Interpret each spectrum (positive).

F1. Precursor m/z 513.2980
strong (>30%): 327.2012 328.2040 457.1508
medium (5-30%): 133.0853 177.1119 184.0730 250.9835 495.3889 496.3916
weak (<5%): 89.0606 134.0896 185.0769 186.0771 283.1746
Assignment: Unassigned. It comes off at 1.7 min.

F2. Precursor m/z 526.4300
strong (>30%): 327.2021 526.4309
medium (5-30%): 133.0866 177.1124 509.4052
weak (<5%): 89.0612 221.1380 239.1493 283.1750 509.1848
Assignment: Ion C27H60NO8+, likely [M+NH4]+ of C27H56O8; structure open. (p = 0.92). It comes off at 1.9 min.
Fragment ions: 283.1750 C12H27O7+ | 327.2021 C14H31O8+ | 509.4052 C27H57O8+ | 526.4309 C27H60NO8+ (precursor)

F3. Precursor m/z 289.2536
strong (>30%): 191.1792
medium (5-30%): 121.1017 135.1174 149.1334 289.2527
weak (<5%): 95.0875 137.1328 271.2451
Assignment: The ion is C20H33O+. (p = 1.00). It comes off at 2.1 min.
Fragment ions: 121.1017 C9H13+ | 135.1174 C10H15+ | 149.1334 C11H17+ | 191.1792 C14H23+ | 289.2527 C20H33O+ (precursor)

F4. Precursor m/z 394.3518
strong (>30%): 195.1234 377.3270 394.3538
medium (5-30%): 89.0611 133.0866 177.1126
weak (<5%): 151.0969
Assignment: Ion C21H48NO5+, likely [M+NH4]+ of C21H44O5; structure open. (p = 0.95). It comes off at 2.2 min.
Fragment ions: 151.0969 C6H15O4+ | 195.1234 C8H19O5+ | 377.3270 C21H45O5+ | 394.3538 C21H48NO5+ (precursor)
Possible structures for C21H44O5 [M+NH4]+ (probability): 2-[2-[2-(2-tridecoxyethoxy)ethoxy]ethoxy]ethanol, CCCCCCCCCCCCCOCCOCCOCCOCCO (0.26) | 2-[2-[2-[2-(11-methyldodecoxy)ethoxy]ethoxy]ethoxy]ethanol, CC(C)CCCCCCCCCCOCCOCCOCCOCCO (0.03) | none of these (0.71)

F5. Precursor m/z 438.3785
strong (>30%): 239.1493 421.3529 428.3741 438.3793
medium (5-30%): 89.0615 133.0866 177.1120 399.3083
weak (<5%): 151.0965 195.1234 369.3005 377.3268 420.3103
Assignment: Ion C23H52NO6+, likely [M+NH4]+ of C23H48O6; structure open. Class: Organooxygen compounds. (p = 0.94). It comes off at 2.2 min.
Fragment ions: 239.1493 C10H23O6+ | 421.3529 C23H49O6+ | 438.3793 C23H52NO6+ (precursor)
Possible structures for C23H48O6 [M+NH4]+ (probability): 2-[2-[2-[2-(2-tridecoxyethoxy)ethoxy]ethoxy]ethoxy]ethanol, CCCCCCCCCCCCCOCCOCCOCCOCCOCCO (0.40) | none of these (0.60)

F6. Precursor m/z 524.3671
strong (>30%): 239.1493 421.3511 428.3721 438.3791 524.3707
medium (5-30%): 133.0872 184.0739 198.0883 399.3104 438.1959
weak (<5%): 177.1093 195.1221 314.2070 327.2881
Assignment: Level 3: LPC 18:0 | C26H54NO7P | [M+H]+. It comes off at 2.2 min.
Fragment ions: 184.0739 C5H15NO4P+ | 198.0883 C6H17NO4P+ | 428.3721 C25H50NO4+ | 524.3707 C26H55NO7P+ (precursor)

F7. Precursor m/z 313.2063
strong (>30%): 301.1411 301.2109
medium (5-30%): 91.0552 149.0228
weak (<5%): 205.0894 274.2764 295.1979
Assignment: Not annotated. It comes off at 2.3 min.

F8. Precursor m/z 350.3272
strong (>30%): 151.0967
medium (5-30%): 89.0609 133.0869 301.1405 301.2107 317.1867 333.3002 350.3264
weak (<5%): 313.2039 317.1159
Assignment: Ion C19H44NO4+, likely [M+NH4]+ of C19H40O4; structure open. (p = 0.96). It comes off at 2.3 min.
Fragment ions: 151.0967 C6H15O4+ | 333.3002 C19H41O4+ | 350.3264 C19H44NO4+ (precursor)
Possible structures for C19H40O4 [M+NH4]+ (probability): 2-[2-(2-tridecoxyethoxy)ethoxy]ethanol, CCCCCCCCCCCCCOCCOCCOCCO (0.50) | none of these (0.50)

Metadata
Source: Mus musculus
Material: retinal tissue
Method: QTOF positive mode
Time: 1 year old
Sex: male
Dataset: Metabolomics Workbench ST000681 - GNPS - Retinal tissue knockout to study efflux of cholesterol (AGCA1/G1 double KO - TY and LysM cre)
